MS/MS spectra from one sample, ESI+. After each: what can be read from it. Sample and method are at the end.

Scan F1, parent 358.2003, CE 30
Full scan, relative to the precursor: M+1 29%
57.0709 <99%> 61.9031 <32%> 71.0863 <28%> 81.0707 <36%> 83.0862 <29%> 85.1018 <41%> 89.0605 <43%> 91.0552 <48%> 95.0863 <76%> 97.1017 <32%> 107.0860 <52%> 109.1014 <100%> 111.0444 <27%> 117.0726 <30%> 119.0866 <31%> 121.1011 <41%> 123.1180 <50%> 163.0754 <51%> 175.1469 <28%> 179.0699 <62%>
Likely formula C21H24O4 ([M+NH4]+, ion C21H28NO4+). Class: Benzene and substituted derivatives. tR 15.8 min.
Peaks: 57.0709: C4H9+; 71.0863: C5H11+; 81.0707: C6H9+; 83.0862: C6H11+; 85.1018: C6H13+; 91.0552: C7H7+; 95.0863: C7H11+; 97.1017: C7H13+; 107.0860: C8H11+; 109.1014: C8H13+; 111.0444: C6H7O2+; 119.0866: C9H11+; 121.1011: C9H13+; 123.1180: C9H15+; 163.0754: C10H11O2+
Candidates for C21H24O4 [M+NH4]+, with the chance of each: Bisphenol A diglycidyl ether, CC(C)(c1ccc(OCC2CO2)cc1)c1ccc(OCC2CO2)cc1, p=30%; 4,4,4',4'-tetramethyl-2,2'-spirobi[3H-chromene]-7,7'-diol, CC1(C)CC2(CC(C)(C)c3ccc(O)cc3O2)Oc2cc(O)ccc21, p=4%; not listed, p=66%

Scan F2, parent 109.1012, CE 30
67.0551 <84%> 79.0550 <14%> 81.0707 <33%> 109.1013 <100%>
The ion is C8H13+. tR 15.4 min.
Peaks: 67.0551: C5H7+ (loss of C3H6); 79.0550: C6H7+ (loss of C2H6); 81.0707: C6H9+ (loss of C2H4); 109.1013: precursor

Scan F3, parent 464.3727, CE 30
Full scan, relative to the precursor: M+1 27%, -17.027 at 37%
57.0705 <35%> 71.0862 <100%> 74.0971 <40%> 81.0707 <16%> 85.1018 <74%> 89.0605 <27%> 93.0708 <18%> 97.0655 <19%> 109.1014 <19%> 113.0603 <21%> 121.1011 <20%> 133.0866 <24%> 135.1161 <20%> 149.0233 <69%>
The ion is C28H50NO4+. tR 15.6 min.
Peaks: 57.0705: C4H9+; 71.0862: C5H11+; 81.0707: C6H9+; 85.1018: C6H13+; 93.0708: C7H9+; 97.0655: C6H9O+; 109.1014: C8H13+; 113.0603: C6H9O2+; 121.1011: C9H13+; 149.0233: C8H5O3+

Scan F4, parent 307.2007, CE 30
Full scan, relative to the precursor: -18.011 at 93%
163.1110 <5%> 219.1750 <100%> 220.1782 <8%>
Ion formula probably C17H27N2O3+. Another ion of the same compound would help confirm this. tR 15.8 min.
Peaks: 219.1750: C15H23O+ (loss of C2H4N2O2)

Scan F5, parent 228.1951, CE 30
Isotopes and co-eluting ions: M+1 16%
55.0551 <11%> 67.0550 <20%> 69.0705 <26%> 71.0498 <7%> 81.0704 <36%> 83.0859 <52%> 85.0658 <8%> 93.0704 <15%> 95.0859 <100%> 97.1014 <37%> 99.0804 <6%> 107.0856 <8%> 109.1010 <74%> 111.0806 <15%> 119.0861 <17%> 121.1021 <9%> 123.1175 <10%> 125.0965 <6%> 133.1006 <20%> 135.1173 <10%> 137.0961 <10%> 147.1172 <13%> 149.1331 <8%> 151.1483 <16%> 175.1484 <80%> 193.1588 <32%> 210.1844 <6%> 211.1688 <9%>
The ion is C13H26NO2+. tR 15.7 min.
Peaks: 55.0551: C4H7+; 67.0550: C5H7+; 69.0705: C5H9+; 71.0498: C4H7O+; 81.0704: C6H9+; 83.0859: C6H11+; 85.0658: C5H9O+; 93.0704: C7H9+; 95.0859: C7H11+; 97.1014: C7H13+; 99.0804: C6H11O+; 107.0856: C8H11+; 109.1010: C8H13+; 111.0806: C7H11O+; 119.0861: C9H11+; 121.1021: C9H13+; 123.1175: C9H15+; 125.0965: C8H13O+; 135.1173: C10H15+ (loss of C3H11NO2); 147.1172: C11H15+ (loss of C2H11NO2); 149.1331: C11H17+ (loss of C2H9NO2); 151.1483: C11H19+ (loss of C2H7NO2); 175.1484: C13H19+ (loss of 2 H2O + NH3); 193.1588: C13H21O+ (loss of H2O + NH3)

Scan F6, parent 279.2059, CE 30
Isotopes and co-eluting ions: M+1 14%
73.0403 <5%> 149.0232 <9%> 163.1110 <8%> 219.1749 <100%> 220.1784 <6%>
Likely formula C16H26N2O2 ([M+H]+, ion C16H27N2O2+). Class: Benzene and substituted derivatives. tR 15.5 min.
Peaks: 73.0403: C2H5N2O+; 219.1749: C15H23O+ (loss of CH4N2O)
Candidates for C16H26N2O2 [M+H]+, with the chance of each: (3,5-ditert-butyl-4-hydroxyphenyl)methylurea, CC(C)(C)c1cc(CNC(N)=O)cc(C(C)(C)C)c1O, p=30%; CN(Cc1cc(C(C)(C)C)c(O)c(C(C)(C)C)c1)N=O (in silico), p=9%; not listed, p=61%

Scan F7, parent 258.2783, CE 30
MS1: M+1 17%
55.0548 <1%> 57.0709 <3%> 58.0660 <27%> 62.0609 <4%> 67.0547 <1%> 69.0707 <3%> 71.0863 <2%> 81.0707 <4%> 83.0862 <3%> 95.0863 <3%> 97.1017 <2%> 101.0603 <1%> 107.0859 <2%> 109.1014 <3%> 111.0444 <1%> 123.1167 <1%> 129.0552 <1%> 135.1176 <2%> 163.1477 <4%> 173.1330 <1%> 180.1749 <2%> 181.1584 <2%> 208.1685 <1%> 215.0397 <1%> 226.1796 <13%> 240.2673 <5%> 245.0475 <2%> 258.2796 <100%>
The ion is C16H36NO+. tR 15.7 min.
Peaks: 57.0709: C4H9+; 58.0660: C3H8N+; 62.0609: C2H8NO+; 69.0707: C5H9+; 71.0863: C5H11+; 81.0707: C6H9+; 83.0862: C6H11+; 95.0863: C7H11+; 97.1017: C7H13+; 109.1014: C8H13+; 123.1167: C9H15+; 258.2796: precursor

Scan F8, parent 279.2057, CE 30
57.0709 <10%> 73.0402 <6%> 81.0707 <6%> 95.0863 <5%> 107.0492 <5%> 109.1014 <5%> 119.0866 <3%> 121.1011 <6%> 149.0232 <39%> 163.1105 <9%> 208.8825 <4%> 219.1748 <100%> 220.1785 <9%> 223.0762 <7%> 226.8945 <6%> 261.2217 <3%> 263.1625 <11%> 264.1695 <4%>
Likely formula C16H26N2O2 ([M+H]+, ion C16H27N2O2+). tR 15.1 min.
Peaks: 57.0709: C4H9+; 73.0402: C2H5N2O+; 81.0707: C6H9+; 95.0863: C7H11+; 107.0492: C7H7O+; 109.1014: C8H13+; 121.1011: C9H13+; 219.1748: C15H23O+ (loss of CH4N2O)
Candidates for C16H26N2O2 [M+H]+, with the chance of each: (3,5-ditert-butyl-4-hydroxyphenyl)methylurea, CC(C)(C)c1cc(CNC(N)=O)cc(C(C)(C)C)c1O, p=26%; CN(Cc1cc(C(C)(C)C)c(O)c(C(C)(C)C)c1)N=O (in silico), p=12%; not listed, p=62%

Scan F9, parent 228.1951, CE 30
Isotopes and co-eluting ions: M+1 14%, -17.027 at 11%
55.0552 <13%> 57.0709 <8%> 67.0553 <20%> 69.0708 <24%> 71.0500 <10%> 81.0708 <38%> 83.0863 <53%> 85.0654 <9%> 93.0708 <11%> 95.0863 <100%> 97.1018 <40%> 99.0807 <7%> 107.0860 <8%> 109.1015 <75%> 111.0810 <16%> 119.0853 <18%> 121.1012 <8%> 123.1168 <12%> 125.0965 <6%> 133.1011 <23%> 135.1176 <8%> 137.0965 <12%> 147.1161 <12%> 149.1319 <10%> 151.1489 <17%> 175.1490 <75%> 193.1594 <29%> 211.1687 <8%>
The ion is C13H26NO2+. Class: Fatty Acyls. tR 15.3 min.
Peaks: 55.0552: C4H7+; 57.0709: C4H9+; 67.0553: C5H7+; 69.0708: C5H9+; 71.0500: C4H7O+; 81.0708: C6H9+; 83.0863: C6H11+; 85.0654: C5H9O+; 93.0708: C7H9+; 95.0863: C7H11+; 97.1018: C7H13+; 99.0807: C6H11O+; 107.0860: C8H11+; 109.1015: C8H13+; 111.0810: C7H11O+; 119.0853: C9H11+; 121.1012: C9H13+; 123.1168: C9H15+; 125.0965: C8H13O+; 133.1011: C10H13+ (loss of C3H13NO2); 135.1176: C10H15+ (loss of C3H11NO2); 151.1489: C11H19+ (loss of C2H7NO2); 175.1490: C13H19+ (loss of 2 H2O + NH3); 193.1594: C13H21O+ (loss of H2O + NH3)

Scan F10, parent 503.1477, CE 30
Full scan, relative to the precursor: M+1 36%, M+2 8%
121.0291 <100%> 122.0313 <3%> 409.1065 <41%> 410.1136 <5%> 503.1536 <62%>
No annotation. tR 15.8 min.

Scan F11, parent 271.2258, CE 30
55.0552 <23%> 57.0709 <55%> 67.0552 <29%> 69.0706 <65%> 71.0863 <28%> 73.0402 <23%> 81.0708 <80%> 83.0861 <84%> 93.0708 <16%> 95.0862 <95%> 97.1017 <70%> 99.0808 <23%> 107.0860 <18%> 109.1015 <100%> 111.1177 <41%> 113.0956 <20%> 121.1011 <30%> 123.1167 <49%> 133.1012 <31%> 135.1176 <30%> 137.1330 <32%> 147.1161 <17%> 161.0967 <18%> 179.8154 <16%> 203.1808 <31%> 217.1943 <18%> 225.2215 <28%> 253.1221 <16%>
Level 3: related to the [M+H-H2O]+ ion of 9,10-Dihydroxystearic acid, CCCCCCCCC(O)C(O)CCCCCCCC(=O)O, with -C2H4 (-28.0313 Da). That gives C16H31O3+. The scaffold is a hypothesis. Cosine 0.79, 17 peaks. tR 15.9 min.
Peaks: 55.0552: C4H7+; 57.0709: C4H9+; 67.0552: C5H7+; 69.0706: C5H9+; 71.0863: C5H11+; 81.0708: C6H9+; 83.0861: C6H11+; 95.0862: C7H11+; 97.1017: C7H13+; 109.1015: C8H13+; 111.1177: C8H15+; 113.0956: C7H13O+; 123.1167: C9H15+; 133.1012: C10H13+; 225.2215: C15H29O+ (loss of CH2O2)

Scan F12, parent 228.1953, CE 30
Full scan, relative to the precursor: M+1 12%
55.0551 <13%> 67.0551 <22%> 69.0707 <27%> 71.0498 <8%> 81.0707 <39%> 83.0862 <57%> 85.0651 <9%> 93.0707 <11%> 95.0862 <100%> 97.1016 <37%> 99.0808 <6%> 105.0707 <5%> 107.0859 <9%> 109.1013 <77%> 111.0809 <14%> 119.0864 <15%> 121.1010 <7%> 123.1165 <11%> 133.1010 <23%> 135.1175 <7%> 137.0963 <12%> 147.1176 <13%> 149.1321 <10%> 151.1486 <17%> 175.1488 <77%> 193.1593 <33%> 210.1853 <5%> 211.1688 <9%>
The ion is C13H26NO2+. Class: Fatty Acyls. tR 15.5 min.
Peaks: 55.0551: C4H7+; 67.0551: C5H7+; 69.0707: C5H9+; 71.0498: C4H7O+; 81.0707: C6H9+; 83.0862: C6H11+; 85.0651: C5H9O+; 93.0707: C7H9+; 95.0862: C7H11+; 97.1016: C7H13+; 99.0808: C6H11O+; 105.0707: C8H9+; 107.0859: C8H11+; 109.1013: C8H13+; 111.0809: C7H11O+; 119.0864: C9H11+; 121.1010: C9H13+; 123.1165: C9H15+; 133.1010: C10H13+ (loss of C3H13NO2); 135.1175: C10H15+ (loss of C3H11NO2); 147.1176: C11H15+ (loss of C2H11NO2); 149.1321: C11H17+ (loss of C2H9NO2); 151.1486: C11H19+ (loss of C2H7NO2); 175.1488: C13H19+ (loss of 2 H2O + NH3); 193.1593: C13H21O+ (loss of H2O + NH3); 210.1853: C13H24NO+ (loss of H2O)

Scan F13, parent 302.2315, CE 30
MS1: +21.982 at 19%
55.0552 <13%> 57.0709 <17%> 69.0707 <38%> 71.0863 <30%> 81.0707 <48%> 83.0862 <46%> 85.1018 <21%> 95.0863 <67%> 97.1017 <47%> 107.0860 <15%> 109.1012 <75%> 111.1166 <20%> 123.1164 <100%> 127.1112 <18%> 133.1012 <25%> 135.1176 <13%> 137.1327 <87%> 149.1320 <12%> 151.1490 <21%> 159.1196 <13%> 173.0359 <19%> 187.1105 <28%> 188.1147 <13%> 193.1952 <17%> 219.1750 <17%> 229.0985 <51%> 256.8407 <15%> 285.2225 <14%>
Likely formula C16H28O4 ([M+NH4]+, ion C16H32NO4+). tR 15.9 min.
Peaks: 55.0552: C4H7+; 57.0709: C4H9+; 69.0707: C5H9+; 71.0863: C5H11+; 81.0707: C6H9+; 83.0862: C6H11+; 85.1018: C6H13+; 95.0863: C7H11+; 97.1017: C7H13+; 107.0860: C8H11+; 109.1012: C8H13+; 111.1166: C8H15+; 123.1164: C9H15+; 127.1112: C8H15O+; 133.1012: C10H13+; 135.1176: C10H15+; 137.1327: C10H17+; 149.1320: C11H17+; 151.1490: C11H19+; 193.1952: C14H25+; 219.1750: C15H23O+ (loss of CH9NO3)

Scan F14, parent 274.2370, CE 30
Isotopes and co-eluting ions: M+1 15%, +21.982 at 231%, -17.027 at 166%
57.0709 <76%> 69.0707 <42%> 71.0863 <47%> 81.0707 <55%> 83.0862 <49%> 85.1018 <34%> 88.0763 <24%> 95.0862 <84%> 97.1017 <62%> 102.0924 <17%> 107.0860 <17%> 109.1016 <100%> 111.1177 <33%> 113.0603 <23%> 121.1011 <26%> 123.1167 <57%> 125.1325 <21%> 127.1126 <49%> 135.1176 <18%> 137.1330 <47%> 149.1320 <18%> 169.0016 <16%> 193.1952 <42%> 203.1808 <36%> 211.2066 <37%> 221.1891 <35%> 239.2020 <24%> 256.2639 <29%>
The ion is C15H32NO3+. tR 15.6 min.
Peaks: 57.0709: C4H9+; 69.0707: C5H9+; 71.0863: C5H11+; 81.0707: C6H9+; 83.0862: C6H11+; 85.1018: C6H13+; 95.0862: C7H11+; 97.1017: C7H13+; 107.0860: C8H11+; 109.1016: C8H13+; 111.1177: C8H15+; 113.0603: C6H9O2+; 121.1011: C9H13+; 123.1167: C9H15+; 125.1325: C9H17+; 127.1126: C8H15O+; 135.1176: C10H15+; 137.1330: C10H17+; 149.1320: C11H17+; 193.1952: C14H25+ (loss of CH7NO3); 203.1808: C15H23+ (loss of H9NO3); 211.2066: C14H27O+ (loss of CH5NO2); 239.2020: C15H27O2+ (loss of H2O + NH3)

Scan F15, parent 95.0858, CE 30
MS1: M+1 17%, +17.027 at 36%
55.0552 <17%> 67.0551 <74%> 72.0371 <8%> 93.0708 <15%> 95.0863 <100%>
The ion is C7H11+. tR 15.6 min.
Peaks: 55.0552: C4H7+ (loss of C3H4); 67.0551: C5H7+ (loss of C2H4); 95.0863: precursor

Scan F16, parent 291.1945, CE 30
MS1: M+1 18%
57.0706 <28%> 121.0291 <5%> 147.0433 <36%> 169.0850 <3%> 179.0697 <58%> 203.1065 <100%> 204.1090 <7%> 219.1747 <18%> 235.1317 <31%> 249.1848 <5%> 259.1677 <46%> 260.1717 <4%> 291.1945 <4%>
Unknown. tR 15.3 min.

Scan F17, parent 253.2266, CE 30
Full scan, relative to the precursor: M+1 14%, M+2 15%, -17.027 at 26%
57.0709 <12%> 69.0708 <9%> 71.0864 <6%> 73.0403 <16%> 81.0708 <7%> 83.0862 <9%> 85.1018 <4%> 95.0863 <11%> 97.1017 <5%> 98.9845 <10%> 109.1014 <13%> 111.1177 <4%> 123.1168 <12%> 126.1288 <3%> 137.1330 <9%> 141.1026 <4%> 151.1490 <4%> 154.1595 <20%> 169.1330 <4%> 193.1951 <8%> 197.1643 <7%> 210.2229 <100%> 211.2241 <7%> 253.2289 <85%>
Ion formula probably C15H29N2O+. Another ion of the same compound would help confirm this. tR 15.9 min.
Peaks: 57.0709: C4H9+; 69.0708: C5H9+; 71.0864: C5H11+; 73.0403: C2H5N2O+; 81.0708: C6H9+; 83.0862: C6H11+; 95.0863: C7H11+; 97.1017: C7H13+; 109.1014: C8H13+; 111.1177: C8H15+; 123.1168: C9H15+; 137.1330: C10H17+; 141.1026: C7H13N2O+; 154.1595: C10H20N+ (loss of C5H9NO); 193.1951: C14H25+ (loss of CH4N2O); 210.2229: C14H28N+ (loss of HNCO); 253.2289: precursor

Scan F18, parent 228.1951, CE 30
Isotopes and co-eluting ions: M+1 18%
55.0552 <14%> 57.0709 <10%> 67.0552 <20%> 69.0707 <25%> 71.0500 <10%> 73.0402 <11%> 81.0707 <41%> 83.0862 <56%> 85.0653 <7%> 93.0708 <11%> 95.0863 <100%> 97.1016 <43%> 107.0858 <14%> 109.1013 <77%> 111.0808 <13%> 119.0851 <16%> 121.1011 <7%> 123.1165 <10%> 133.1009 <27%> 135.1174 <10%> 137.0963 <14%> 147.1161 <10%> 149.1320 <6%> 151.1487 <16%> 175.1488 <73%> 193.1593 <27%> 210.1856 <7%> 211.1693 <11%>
The ion is C13H26NO2+. tR 15.9 min.
Peaks: 55.0552: C4H7+; 57.0709: C4H9+; 67.0552: C5H7+; 69.0707: C5H9+; 71.0500: C4H7O+; 81.0707: C6H9+; 83.0862: C6H11+; 85.0653: C5H9O+; 93.0708: C7H9+; 95.0863: C7H11+; 97.1016: C7H13+; 107.0858: C8H11+; 109.1013: C8H13+; 111.0808: C7H11O+; 119.0851: C9H11+; 121.1011: C9H13+; 123.1165: C9H15+; 133.1009: C10H13+ (loss of C3H13NO2); 135.1174: C10H15+ (loss of C3H11NO2); 151.1487: C11H19+ (loss of C2H7NO2); 175.1488: C13H19+ (loss of 2 H2O + NH3); 193.1593: C13H21O+ (loss of H2O + NH3); 210.1856: C13H24NO+ (loss of H2O); 211.1693: C13H23O2+ (loss of NH3)

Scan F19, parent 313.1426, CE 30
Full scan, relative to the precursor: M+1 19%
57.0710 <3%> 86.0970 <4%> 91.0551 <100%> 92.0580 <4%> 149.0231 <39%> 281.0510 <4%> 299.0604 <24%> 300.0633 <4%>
[M+H]+ of C19H20O4: Benzyl butyl phthalate, CCCCOC(=O)c1ccccc1C(=O)OCc1ccccc1, or an isomer much like it. tR 15.6 min.
Peaks: 91.0551: C7H7+; 149.0231: C8H5O3+
Candidates for C19H20O4 [M+H]+, with the chance of each: Benzyl butyl phthalate, CCCCOC(=O)c1ccccc1C(=O)OCc1ccccc1, p=91%; not listed, p=9%

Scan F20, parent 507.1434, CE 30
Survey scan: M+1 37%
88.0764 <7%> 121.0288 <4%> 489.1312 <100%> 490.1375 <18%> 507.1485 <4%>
No annotation. tR 15.7 min.

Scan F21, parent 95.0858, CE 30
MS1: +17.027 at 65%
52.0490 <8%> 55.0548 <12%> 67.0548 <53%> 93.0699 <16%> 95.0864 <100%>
The ion is C7H11+. tR 15.2 min.
Peaks: 55.0548: C4H7+ (loss of C3H4); 67.0548: C5H7+ (loss of C2H4); 95.0864: precursor

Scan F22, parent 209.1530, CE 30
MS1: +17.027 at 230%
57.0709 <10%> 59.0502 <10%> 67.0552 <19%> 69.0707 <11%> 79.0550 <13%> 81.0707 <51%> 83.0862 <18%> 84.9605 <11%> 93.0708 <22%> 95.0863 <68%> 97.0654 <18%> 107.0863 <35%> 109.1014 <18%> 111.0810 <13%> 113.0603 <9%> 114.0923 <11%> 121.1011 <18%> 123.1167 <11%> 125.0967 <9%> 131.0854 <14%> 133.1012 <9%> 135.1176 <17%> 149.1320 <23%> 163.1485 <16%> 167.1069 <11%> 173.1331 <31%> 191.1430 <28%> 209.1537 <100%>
The ion is C13H21O2+. tR 15.6 min.
Peaks: 57.0709: C4H9+; 59.0502: C3H7O+; 67.0552: C5H7+; 69.0707: C5H9+; 79.0550: C6H7+; 81.0707: C6H9+; 83.0862: C6H11+; 93.0708: C7H9+; 95.0863: C7H11+; 97.0654: C6H9O+; 107.0863: C8H11+; 109.1014: C8H13+; 111.0810: C7H11O+ (loss of C6H10O); 113.0603: C6H9O2+ (loss of C7H12); 121.1011: C9H13+ (loss of C4H8O2); 123.1167: C9H15+ (loss of C4H6O2); 125.0967: C8H13O+ (loss of C5H8O); 131.0854: C10H11+ (loss of C3H10O2); 133.1012: C10H13+ (loss of C3H8O2); 135.1176: C10H15+ (loss of C3H6O2); 149.1320: C11H17+ (loss of C2H4O2); 163.1485: C12H19+ (loss of CH2O2); 167.1069: C10H15O2+ (loss of C3H6); 173.1331: C13H17+ (loss of 2 H2O); 191.1430: C13H19O+ (loss of H2O); 209.1537: precursor

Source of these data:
Source: Homo sapiens
Mass spectrometer: Agilent 6545 QTOF
Strain: MDA-MB-231
Extract: 80% methanol
Material: breast cancer cells
Genotype: KDM2B knockdown (shKDM2B)
Sample: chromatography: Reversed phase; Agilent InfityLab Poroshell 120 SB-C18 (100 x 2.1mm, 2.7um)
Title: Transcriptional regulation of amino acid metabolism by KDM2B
